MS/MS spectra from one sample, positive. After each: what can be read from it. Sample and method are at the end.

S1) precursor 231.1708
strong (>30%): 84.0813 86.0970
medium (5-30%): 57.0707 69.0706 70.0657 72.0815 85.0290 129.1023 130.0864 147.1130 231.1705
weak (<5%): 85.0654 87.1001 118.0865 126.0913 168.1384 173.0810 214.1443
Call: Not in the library, but it fragments like Lysyl-Isoleucine (CCC(C)C(NC(=O)C(N)CCCCN)C(=O)O) offset by -29.0265 = -CH3N. Formula C11H22N2O3, [M+H]+. The formula is firmer than the structure. RT = 2.0 min CE 40.
Fragment ions: m/z 57.0707 C4H9+ (loss of C7H14N2O3); m/z 69.0706 C5H9+ (loss of C6H14N2O3); m/z 70.0657 C4H8N+ (loss of C7H15NO3); m/z 72.0815 C4H10N+ (loss of C7H13NO3); m/z 84.0813 C5H10N+ (loss of C6H13NO3); m/z 85.0290 C4H5O2+ (loss of C7H18N2O); m/z 86.0970 C5H12N+ (loss of C6H11NO3); m/z 118.0865 C5H12NO2+ (loss of C6H11NO); m/z 129.1023 C6H13N2O+ (loss of C5H10O2); m/z 130.0864 C6H12NO2+ (loss of C5H11NO); m/z 147.1130 C6H15N2O2+ (loss of C5H8O); m/z 168.1384 C10H18NO+ (loss of CH5NO2); m/z 214.1443 C11H20NO3+ (loss of NH3); m/z 231.1705 C11H23N2O3+ precursor

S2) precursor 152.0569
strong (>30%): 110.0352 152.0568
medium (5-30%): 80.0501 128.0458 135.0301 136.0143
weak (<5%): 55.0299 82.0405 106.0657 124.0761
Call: Ion formula C5H6N5O+; adduct and structure open. RT = 1.7 min CE 40.
Fragment ions: m/z 55.0299 C2H3N2+ (loss of C3H3N3O); m/z 110.0352 C4H4N3O+ (loss of CH2N2); m/z 135.0301 C5H3N4O+ (loss of NH3); m/z 152.0568 C5H6N5O+ precursor

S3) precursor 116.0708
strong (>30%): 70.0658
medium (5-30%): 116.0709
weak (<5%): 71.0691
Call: Ion formula C5H10NO2+; adduct and structure open. Class: Carboxylic acids and derivatives. May be an in-source fragment. RT = 1.9 min CE 40.
Fragment ions: m/z 70.0658 C4H8N+ (loss of CH2O2); m/z 116.0709 C5H10NO2+ precursor

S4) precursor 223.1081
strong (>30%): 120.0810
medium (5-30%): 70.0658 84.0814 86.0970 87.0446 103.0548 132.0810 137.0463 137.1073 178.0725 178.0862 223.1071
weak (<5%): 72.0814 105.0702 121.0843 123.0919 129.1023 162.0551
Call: Ion C11H15N2O3+, likely [M+H]+ of C11H14N2O3; structure open. RT = 2.0 min CE 40.
Fragment ions: m/z 70.0658 C4H8N+ (loss of C7H7NO3); m/z 84.0814 C5H10N+ (loss of C6H5NO3); m/z 86.0970 C5H12N+ (loss of C6H3NO3); m/z 87.0446 C4H7O2+ (loss of C7H8N2O); m/z 103.0548 C8H7+ (loss of C3H8N2O3); m/z 120.0810 C8H10N+ (loss of C3H5NO3); m/z 123.0919 C7H11N2+ (loss of C4H4O3); m/z 132.0810 C9H10N+ (loss of C2H5NO3); m/z 137.1073 C8H13N2+ (loss of C3H2O3); m/z 178.0862 C10H12NO2+ (loss of CH3NO); m/z 223.1071 C11H15N2O3+ precursor
Candidates for C11H14N2O3 [M+H]+, with the chance of each: Glycyl-phenylalanine, NCC(=O)NC(Cc1ccccc1)C(=O)O 0.20; other 0.80

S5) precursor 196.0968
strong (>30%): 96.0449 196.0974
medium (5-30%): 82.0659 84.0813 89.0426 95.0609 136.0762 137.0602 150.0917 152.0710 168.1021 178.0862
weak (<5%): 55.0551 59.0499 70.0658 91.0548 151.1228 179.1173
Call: Ion formula C10H14NO3+; adduct and structure open. RT = 2.0 min CE 40.
Fragment ions: m/z 55.0551 C4H7+ (loss of C6H7NO3); m/z 59.0499 C3H7O+ (loss of C7H7NO2); m/z 70.0658 C4H8N+ (loss of C6H6O3); m/z 82.0659 C5H8N+ (loss of C5H6O3); m/z 84.0813 C5H10N+ (loss of C5H4O3); m/z 91.0548 C7H7+ (loss of C3H7NO3); m/z 96.0449 C5H6NO+ (loss of C5H8O2); m/z 136.0762 C8H10NO+ (loss of C2H4O2); m/z 137.0602 C8H9O2+ (loss of C2H5NO); m/z 150.0917 C9H12NO+ (loss of CH2O2); m/z 152.0710 C8H10NO2+ (loss of C2H4O); m/z 168.1021 C9H14NO2+ (loss of CO); m/z 178.0862 C10H12NO2+ (loss of H2O); m/z 196.0974 C10H14NO3+ precursor

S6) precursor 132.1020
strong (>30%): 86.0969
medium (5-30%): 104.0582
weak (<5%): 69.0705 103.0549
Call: Ion C6H14NO2+, likely [M+H]+ of C6H13NO2; structure open. RT = 1.9 min CE 40.
Fragment ions: m/z 86.0969 C5H12N+ (loss of CH2O2)
Candidates for C6H13NO2 [M+H]+, with the chance of each: Leucine, CC(C)CC(N)C(=O)O 0.22; Isoleucine, CCC(C)C(N)C(=O)O 0.09; other 0.69

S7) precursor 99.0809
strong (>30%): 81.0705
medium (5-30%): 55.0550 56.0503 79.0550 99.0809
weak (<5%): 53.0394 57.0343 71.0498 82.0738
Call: Ion formula C6H11O+; adduct and structure open. RT = 1.9 min CE 40.
Fragment ions: m/z 55.0550 C4H7+ (loss of C2H4O); m/z 57.0343 C3H5O+ (loss of C3H6); m/z 71.0498 C4H7O+ (loss of C2H4); m/z 81.0705 C6H9+ (loss of H2O); m/z 99.0809 C6H11O+ precursor

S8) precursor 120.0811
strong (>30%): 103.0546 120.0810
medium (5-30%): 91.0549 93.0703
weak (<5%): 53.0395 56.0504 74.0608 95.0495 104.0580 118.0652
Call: Ion formula C8H10N+; adduct and structure open. May be an in-source fragment. RT = 1.8 min CE 40.
Fragment ions: m/z 91.0549 C7H7+ (loss of CH3N); m/z 93.0703 C7H9+ (loss of HCN); m/z 103.0546 C8H7+ (loss of NH3); m/z 120.0810 C8H10N+ precursor

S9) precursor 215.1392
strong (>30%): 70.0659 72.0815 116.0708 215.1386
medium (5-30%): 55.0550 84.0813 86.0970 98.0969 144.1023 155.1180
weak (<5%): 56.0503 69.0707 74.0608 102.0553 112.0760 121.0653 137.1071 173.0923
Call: Level 3: C10H18N2O3 | [M+H]+ | Valylproline or isomer | CC(C)C(N)C(=O)N1CCCC1C(=O)O. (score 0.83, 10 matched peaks). RT = 1.9 min CE 40.
Fragment ions: m/z 55.0550 C4H7+ (loss of C6H12N2O3); m/z 70.0659 C4H8N+ (loss of C6H11NO3); m/z 72.0815 C4H10N+ (loss of C6H9NO3); m/z 74.0608 C3H8NO+ (loss of C7H11NO2); m/z 84.0813 C5H10N+ (loss of C5H9NO3); m/z 86.0970 C5H12N+ (loss of C5H7NO3); m/z 116.0708 C5H10NO2+ (loss of C5H9NO); m/z 215.1386 C10H19N2O3+ precursor

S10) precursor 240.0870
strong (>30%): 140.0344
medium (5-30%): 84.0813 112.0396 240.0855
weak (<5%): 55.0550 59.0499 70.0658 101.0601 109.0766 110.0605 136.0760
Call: Ion C11H14NO5+, likely [M+H]+ of C11H13NO5; structure open. Class: Pyridines and derivatives. RT = 1.7 min CE 40.
Fragment ions: m/z 55.0550 C4H7+ (loss of C7H7NO5); m/z 84.0813 C5H10N+ (loss of C6H4O5); m/z 112.0396 C5H6NO2+ (loss of C6H8O3); m/z 140.0344 C6H6NO3+ (loss of C5H8O2); m/z 240.0855 C11H14NO5+ precursor

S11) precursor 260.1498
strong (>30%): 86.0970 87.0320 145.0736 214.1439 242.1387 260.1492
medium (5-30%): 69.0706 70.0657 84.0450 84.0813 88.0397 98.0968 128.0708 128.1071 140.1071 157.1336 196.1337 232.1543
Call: Ion formula C12H22NO5+; adduct and structure open. Class: Carboxylic acids and derivatives. RT = 1.8 min CE 40.
Fragment ions: m/z 69.0706 C5H9+ (loss of C7H13NO5); m/z 70.0657 C4H8N+ (loss of C8H14O5); m/z 84.0450 C4H6NO+ (loss of C8H16O4); m/z 84.0813 C5H10N+ (loss of C7H12O5); m/z 86.0970 C5H12N+ (loss of C7H10O5); m/z 88.0397 C3H6NO2+ (loss of C9H16O3); m/z 98.0968 C6H12N+ (loss of C6H10O5); m/z 128.0708 C6H10NO2+ (loss of C6H12O3); m/z 128.1071 C7H14NO+ (loss of C5H8O4); m/z 140.1071 C8H14NO+ (loss of C4H8O4); m/z 196.1337 C11H18NO2+ (loss of CH2O2 + H2O); m/z 214.1439 C11H20NO3+ (loss of CH2O2); m/z 232.1543 C11H22NO4+ (loss of CO); m/z 242.1387 C12H20NO4+ (loss of H2O); m/z 260.1492 C12H22NO5+ precursor

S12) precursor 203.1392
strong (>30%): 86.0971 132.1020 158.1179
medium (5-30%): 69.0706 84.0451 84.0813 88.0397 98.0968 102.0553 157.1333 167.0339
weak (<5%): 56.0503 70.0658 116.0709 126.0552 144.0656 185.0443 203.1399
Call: Ion C9H19N2O3+, likely [M+H]+ of C9H18N2O3; structure open. Class: Carboxylic acids and derivatives. RT = 1.9 min CE 40.
Fragment ions: m/z 56.0503 C3H6N+ (loss of C6H13NO3); m/z 69.0706 C5H9+ (loss of C4H10N2O3); m/z 84.0451 C4H6NO+ (loss of C5H13NO2); m/z 84.0813 C5H10N+ (loss of C4H9NO3); m/z 86.0971 C5H12N+ (loss of C4H7NO3); m/z 88.0397 C3H6NO2+ (loss of C6H13NO); m/z 98.0968 C6H12N+ (loss of C3H7NO3); m/z 102.0553 C4H8NO2+ (loss of C5H11NO); m/z 116.0709 C5H10NO2+ (loss of C4H9NO); m/z 132.1020 C6H14NO2+ (loss of C3H5NO); m/z 157.1333 C8H17N2O+ (loss of CH2O2); m/z 158.1179 C8H16NO2+ (loss of CH3NO); m/z 203.1399 C9H19N2O3+ precursor
Candidates for C9H18N2O3 [M+H]+, with the chance of each: Ala-Leu, CC(C)CC(NC(=O)C(C)N)C(=O)O 0.07; 2-(3-aminopropanoylamino)-3-methylpentanoic acid, CCC(C)C(NC(=O)CCN)C(=O)O 0.05; Ala-Ile, CCC(C)C(NC(=O)C(C)N)C(=O)O 0.04; other 0.84

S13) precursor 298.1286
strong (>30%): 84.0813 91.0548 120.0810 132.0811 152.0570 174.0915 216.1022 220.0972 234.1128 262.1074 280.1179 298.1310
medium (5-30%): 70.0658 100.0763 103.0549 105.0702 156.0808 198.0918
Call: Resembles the [M+H]+ spectrum of a known compound (O=CC(NC(Cc1ccccc1)C(=O)O)C(O)C(O)C(O)CO, m/z 328.1391); the precursor differs by -CH2O. Ion C14H20NO6+, neutral C14H19NO6. The scaffold is a hypothesis. RT = 1.9 min CE 40.
Fragment ions: m/z 91.0548 C7H7+; m/z 103.0549 C8H7+ (loss of C6H13NO6); m/z 105.0702 C8H9+ (loss of C6H11NO6); m/z 120.0810 C8H10N+ (loss of C6H10O6); m/z 132.0811 C9H10N+ (loss of C5H10O6); m/z 156.0808 C11H10N+ (loss of C3H10O6); m/z 174.0915 C11H12NO+ (loss of C3H8O5); m/z 198.0918 C13H12NO+ (loss of CH8O5); m/z 216.1022 C13H14NO2+ (loss of CH6O4); m/z 220.0972 C12H14NO3+ (loss of C2H6O3); m/z 234.1128 C13H16NO3+ (loss of CH2O2 + H2O); m/z 262.1074 C14H16NO4+ (loss of 2 H2O); m/z 280.1179 C14H18NO5+ (loss of H2O); m/z 298.1310 C14H20NO6+ precursor

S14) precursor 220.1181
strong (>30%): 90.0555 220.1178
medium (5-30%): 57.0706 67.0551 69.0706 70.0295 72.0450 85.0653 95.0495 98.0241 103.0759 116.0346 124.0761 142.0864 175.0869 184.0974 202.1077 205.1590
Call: [M+H]+ of pantothenic acid (C9H17NO5); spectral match. OCC(C)(C)C(O)C(=O)NCCC(=O)O. Class: Organooxygen compounds. RT = 1.9 min CE 40.
Fragment ions: m/z 57.0706 C4H9+ (loss of C5H9NO5); m/z 67.0551 C5H7+ (loss of C4H11NO5); m/z 69.0706 C5H9+ (loss of C4H9NO5); m/z 70.0295 C3H4NO+ (loss of C6H14O4); m/z 72.0450 C3H6NO+ (loss of C6H12O4); m/z 85.0653 C5H9O+ (loss of C4H9NO4); m/z 90.0555 C3H8NO2+ (loss of C6H10O3); m/z 95.0495 C6H7O+ (loss of C3H11NO4); m/z 98.0241 C4H4NO2+ (loss of C5H14O3); m/z 103.0759 C5H11O2+ (loss of C4H7NO3); m/z 116.0346 C4H6NO3+ (loss of C5H12O2); m/z 124.0761 C7H10NO+ (loss of C2H8O4); m/z 142.0864 C7H12NO2+ (loss of C2H6O3); m/z 184.0974 C9H14NO3+ (loss of 2 H2O); m/z 202.1077 C9H16NO4+ (loss of H2O); m/z 220.1178 C9H18NO5+ precursor

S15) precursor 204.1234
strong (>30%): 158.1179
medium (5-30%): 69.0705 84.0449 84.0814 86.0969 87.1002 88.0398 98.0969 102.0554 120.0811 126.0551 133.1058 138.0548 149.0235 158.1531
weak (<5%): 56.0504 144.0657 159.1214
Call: Ion formula C9H18NO4+; adduct and structure open. RT = 2.0 min CE 40.
Fragment ions: m/z 56.0504 C3H6N+ (loss of C6H12O4); m/z 69.0705 C5H9+ (loss of C4H9NO4); m/z 84.0449 C4H6NO+ (loss of C5H12O3); m/z 84.0814 C5H10N+ (loss of C4H8O4); m/z 86.0969 C5H12N+ (loss of C4H6O4); m/z 88.0398 C3H6NO2+ (loss of C6H12O2); m/z 98.0969 C6H12N+ (loss of C3H6O4); m/z 102.0554 C4H8NO2+ (loss of C5H10O2); m/z 120.0811 C8H10N+ (loss of CH8O4); m/z 126.0551 C6H8NO2+ (loss of C3H10O2); m/z 138.0548 C7H8NO2+ (loss of C2H10O2); m/z 144.0657 C6H10NO3+ (loss of C3H8O); m/z 158.1179 C8H16NO2+ (loss of CH2O2)

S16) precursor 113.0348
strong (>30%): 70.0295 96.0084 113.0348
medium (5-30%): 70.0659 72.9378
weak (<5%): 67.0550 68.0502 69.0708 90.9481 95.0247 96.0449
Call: [M+H]+ of Uracil (C4H4N2O2); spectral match. c1c[nH]c(=O)[nH]c1=O. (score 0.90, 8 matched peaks). RT = 1.9 min CE 40.
Fragment ions: m/z 70.0295 C3H4NO+ (loss of HNCO); m/z 95.0247 C4H3N2O+ (loss of H2O); m/z 96.0084 C4H2NO2+ (loss of NH3); m/z 113.0348 C4H5N2O2+ precursor

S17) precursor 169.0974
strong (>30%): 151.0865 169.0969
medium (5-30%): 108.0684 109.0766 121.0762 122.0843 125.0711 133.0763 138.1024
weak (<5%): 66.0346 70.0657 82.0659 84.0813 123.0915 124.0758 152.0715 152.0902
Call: Ion formula C8H13N2O2+; adduct and structure open. Class: Diazines. RT = 2.0 min CE 40.
Fragment ions: m/z 66.0346 C4H4N+ (loss of C4H9NO2); m/z 70.0657 C4H8N+ (loss of C4H5NO2); m/z 109.0766 C6H9N2+ (loss of C2H4O2); m/z 121.0762 C7H9N2+ (loss of CH4O2); m/z 122.0843 C7H10N2+•; m/z 125.0711 C6H9N2O+ (loss of C2H4O); m/z 133.0763 C8H9N2+ (loss of 2 H2O); m/z 151.0865 C8H11N2O+ (loss of H2O); m/z 169.0969 C8H13N2O2+ precursor

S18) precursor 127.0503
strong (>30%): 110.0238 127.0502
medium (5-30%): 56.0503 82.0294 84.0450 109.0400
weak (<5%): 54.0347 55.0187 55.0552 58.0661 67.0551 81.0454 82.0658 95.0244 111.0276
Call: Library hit: Thymine; C5H6N2O2; [M+H]+; Cc1cnc(O)nc1O. Isomers are not excluded. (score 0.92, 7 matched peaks). RT = 2.0 min CE 40.
Fragment ions: m/z 54.0347 C3H4N+ (loss of C2H3NO2); m/z 56.0503 C3H6N+ (loss of C2HNO2); m/z 81.0454 C4H5N2+ (loss of CH2O2); m/z 82.0294 C4H4NO+ (loss of CH3NO); m/z 84.0450 C4H6NO+ (loss of HNCO); m/z 109.0400 C5H5N2O+ (loss of H2O); m/z 110.0238 C5H4NO2+ (loss of NH3); m/z 127.0502 C5H7N2O2+ precursor

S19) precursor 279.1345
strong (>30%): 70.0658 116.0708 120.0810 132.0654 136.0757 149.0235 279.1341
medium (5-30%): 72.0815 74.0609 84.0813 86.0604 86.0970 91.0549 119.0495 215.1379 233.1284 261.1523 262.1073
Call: C14H18N2O4, [M+H]+: tyrosyl-proline or an isomer (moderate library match). c1(CC(N)C(=O)N2CCCC2C(=O)O)ccc(O)cc1. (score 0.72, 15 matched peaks). RT = 2.1 min CE 40.
Fragment ions: m/z 70.0658 C4H8N+; m/z 72.0815 C4H10N+; m/z 84.0813 C5H10N+ (loss of C9H9NO4); m/z 86.0970 C5H12N+ (loss of C9H7NO4); m/z 91.0549 C7H7+ (loss of C7H12N2O4); m/z 116.0708 C5H10NO2+ (loss of C9H9NO2); m/z 119.0495 C8H7O+ (loss of C6H12N2O3); m/z 120.0810 C8H10N+ (loss of C6H9NO4); m/z 132.0654 C5H10NO3+ (loss of C9H9NO); m/z 136.0757 C8H10NO+ (loss of C6H9NO3); m/z 262.1073 C14H16NO4+ (loss of NH3); m/z 279.1341 C14H19N2O4+ precursor

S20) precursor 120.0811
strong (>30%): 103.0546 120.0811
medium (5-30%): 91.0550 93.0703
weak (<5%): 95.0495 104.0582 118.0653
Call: Ion formula C8H10N+; adduct and structure open. May be an in-source fragment. RT = 2.0 min CE 40.
Fragment ions: m/z 91.0550 C7H7+ (loss of CH3N); m/z 93.0703 C7H9+ (loss of HCN); m/z 103.0546 C8H7+ (loss of NH3); m/z 120.0811 C8H10N+ precursor

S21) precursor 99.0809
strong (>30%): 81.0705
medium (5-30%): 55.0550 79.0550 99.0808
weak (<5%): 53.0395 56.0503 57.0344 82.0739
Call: Ion formula C6H11O+; adduct and structure open. May be an in-source fragment. RT = 2.0 min CE 40.
Fragment ions: m/z 55.0550 C4H7+ (loss of C2H4O); m/z 57.0344 C3H5O+ (loss of C3H6); m/z 81.0705 C6H9+ (loss of H2O); m/z 99.0808 C6H11O+ precursor

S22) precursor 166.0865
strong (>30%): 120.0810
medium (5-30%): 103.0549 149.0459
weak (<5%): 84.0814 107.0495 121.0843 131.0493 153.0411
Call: Level 2: Phenylalanine | C9H11NO2 | [M+H]+ | NC(Cc1ccccc1)C(=O)O. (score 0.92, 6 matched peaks). RT = 1.8 min CE 40.
Fragment ions: m/z 103.0549 C8H7+ (loss of CH5NO2); m/z 107.0495 C7H7O+ (loss of C2H5NO); m/z 120.0810 C8H10N+ (loss of CH2O2); m/z 131.0493 C9H7O+ (loss of H2O + NH3)

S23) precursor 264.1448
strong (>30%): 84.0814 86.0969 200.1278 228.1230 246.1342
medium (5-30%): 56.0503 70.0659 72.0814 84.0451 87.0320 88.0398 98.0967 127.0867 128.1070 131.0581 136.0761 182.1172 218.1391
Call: Ion C11H22NO6+, likely [M+H]+ of C11H21NO6; structure open. Class: Carboxylic acids and derivatives. RT = 1.8 min CE 40.
Fragment ions: m/z 56.0503 C3H6N+; m/z 70.0659 C4H8N+ (loss of C7H14O6); m/z 72.0814 C4H10N+ (loss of C7H12O6); m/z 84.0451 C4H6NO+ (loss of C7H16O5); m/z 84.0814 C5H10N+ (loss of C6H12O6); m/z 86.0969 C5H12N+ (loss of C6H10O6); m/z 88.0398 C3H6NO2+ (loss of C8H16O4); m/z 98.0967 C6H12N+ (loss of C5H10O6); m/z 128.1070 C7H14NO+ (loss of C4H8O5); m/z 136.0761 C8H10NO+ (loss of C3H12O5); m/z 218.1391 C10H20NO4+ (loss of CH2O2); m/z 228.1230 C11H18NO4+ (loss of 2 H2O); m/z 246.1342 C11H20NO5+ (loss of H2O)
Candidates for C11H21NO6 [M+H]+, with the chance of each: CC(C)CC(NCC(=O)C(O)C(O)CO)C(=O)O 0.42; CC(C)CC(NCC1(O)OCC(O)C1O)C(=O)O (in silico) 0.06; CCC(C)C(NCC(=O)C(O)C(O)CO)C(=O)O 0.04; other 0.48

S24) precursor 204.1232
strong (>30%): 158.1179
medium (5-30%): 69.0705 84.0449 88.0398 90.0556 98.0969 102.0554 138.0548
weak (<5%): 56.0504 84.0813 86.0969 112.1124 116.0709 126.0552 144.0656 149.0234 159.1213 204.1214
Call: Ion formula C9H18NO4+; adduct and structure open. Class: Carboxylic acids and derivatives. RT = 1.9 min CE 40.
Fragment ions: m/z 56.0504 C3H6N+ (loss of C6H12O4); m/z 69.0705 C5H9+ (loss of C4H9NO4); m/z 84.0449 C4H6NO+ (loss of C5H12O3); m/z 84.0813 C5H10N+ (loss of C4H8O4); m/z 88.0398 C3H6NO2+ (loss of C6H12O2); m/z 90.0556 C3H8NO2+ (loss of C6H10O2); m/z 98.0969 C6H12N+ (loss of C3H6O4); m/z 102.0554 C4H8NO2+ (loss of C5H10O2); m/z 126.0552 C6H8NO2+ (loss of C3H10O2); m/z 138.0548 C7H8NO2+ (loss of C2H10O2); m/z 144.0656 C6H10NO3+ (loss of C3H8O); m/z 158.1179 C8H16NO2+ (loss of CH2O2)

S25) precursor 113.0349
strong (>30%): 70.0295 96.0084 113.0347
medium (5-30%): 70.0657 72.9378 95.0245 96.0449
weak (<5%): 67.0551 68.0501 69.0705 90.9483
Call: Level 2: Uracil | C4H4N2O2 | [M+H]+ | O=c1cc[nH]c(=O)[nH]1. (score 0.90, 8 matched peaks). RT = 2.0 min CE 40.
Fragment ions: m/z 70.0295 C3H4NO+ (loss of HNCO); m/z 95.0245 C4H3N2O+ (loss of H2O); m/z 96.0084 C4H2NO2+ (loss of NH3); m/z 113.0347 C4H5N2O2+ precursor

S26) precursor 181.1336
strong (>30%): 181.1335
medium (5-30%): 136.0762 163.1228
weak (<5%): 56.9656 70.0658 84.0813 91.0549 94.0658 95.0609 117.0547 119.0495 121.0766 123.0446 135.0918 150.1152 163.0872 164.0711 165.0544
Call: Ion formula C10H17N2O+; adduct and structure open. RT = 1.9 min CE 40.
Fragment ions: m/z 70.0658 C4H8N+ (loss of C6H9NO); m/z 84.0813 C5H10N+ (loss of C5H7NO); m/z 91.0549 C7H7+ (loss of C3H10N2O); m/z 94.0658 C6H8N+ (loss of C4H9NO); m/z 95.0609 C5H7N2+ (loss of C5H10O); m/z 121.0766 C7H9N2+ (loss of C3H8O); m/z 135.0918 C8H11N2+ (loss of C2H6O); m/z 136.0762 C8H10NO+ (loss of C2H7N); m/z 163.1228 C10H15N2+ (loss of H2O); m/z 181.1335 C10H17N2O+ precursor

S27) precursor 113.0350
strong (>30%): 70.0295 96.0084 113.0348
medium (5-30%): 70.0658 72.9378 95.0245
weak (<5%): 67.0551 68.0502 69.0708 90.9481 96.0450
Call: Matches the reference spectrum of Uracil. Formula C4H4N2O2, ion [M+H]+, structure O=c1cc[nH]c(=O)[nH]1. Compound class: Diazines. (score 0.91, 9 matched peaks). RT = 1.8 min CE 40.
Fragment ions: m/z 70.0295 C3H4NO+ (loss of HNCO); m/z 95.0245 C4H3N2O+ (loss of H2O); m/z 96.0084 C4H2NO2+ (loss of NH3); m/z 113.0348 C4H5N2O2+ precursor

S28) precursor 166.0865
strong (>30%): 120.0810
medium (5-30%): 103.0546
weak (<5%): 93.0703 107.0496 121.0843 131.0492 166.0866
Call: [M+H]+ of Phenylalanine (C9H11NO2); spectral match. NC(Cc1ccccc1)C(=O)O. (Organic acids and derivatives / Carboxylic acids and derivatives). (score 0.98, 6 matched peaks). RT = 2.0 min CE 40.
Fragment ions: m/z 93.0703 C7H9+ (loss of C2H3NO2); m/z 103.0546 C8H7+ (loss of CH5NO2); m/z 107.0496 C7H7O+ (loss of C2H5NO); m/z 120.0810 C8H10N+ (loss of CH2O2); m/z 131.0492 C9H7O+ (loss of H2O + NH3); m/z 166.0866 C9H12NO2+ precursor

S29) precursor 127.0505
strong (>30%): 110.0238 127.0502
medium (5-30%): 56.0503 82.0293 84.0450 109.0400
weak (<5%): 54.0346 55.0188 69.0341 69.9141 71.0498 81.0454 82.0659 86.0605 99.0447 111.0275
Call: [M+H]+, C5H6N2O2, c1(O)nc(O)ncc1C, Thymine [level 2]. Class: Organoheterocyclic compounds > Diazines. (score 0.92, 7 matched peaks). RT = 1.8 min CE 40.
Fragment ions: m/z 54.0346 C3H4N+ (loss of C2H3NO2); m/z 56.0503 C3H6N+ (loss of C2HNO2); m/z 81.0454 C4H5N2+ (loss of CH2O2); m/z 82.0293 C4H4NO+ (loss of CH3NO); m/z 84.0450 C4H6NO+ (loss of HNCO); m/z 109.0400 C5H5N2O+ (loss of H2O); m/z 110.0238 C5H4NO2+ (loss of NH3); m/z 127.0502 C5H7N2O2+ precursor

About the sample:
Source: Mus musculus
MS platform: ABI Sciex 5600 TripleTOF
Preparation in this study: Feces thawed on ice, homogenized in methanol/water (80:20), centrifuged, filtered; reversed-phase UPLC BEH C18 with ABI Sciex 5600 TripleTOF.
Run details: treatment: ovariectomy plus saline injection; material: Feces; sample source: feces; chromatography: Reversed phase; ACQUITY UPLC BEH C18 (100 x 2.1mm,1.7um)
Dataset: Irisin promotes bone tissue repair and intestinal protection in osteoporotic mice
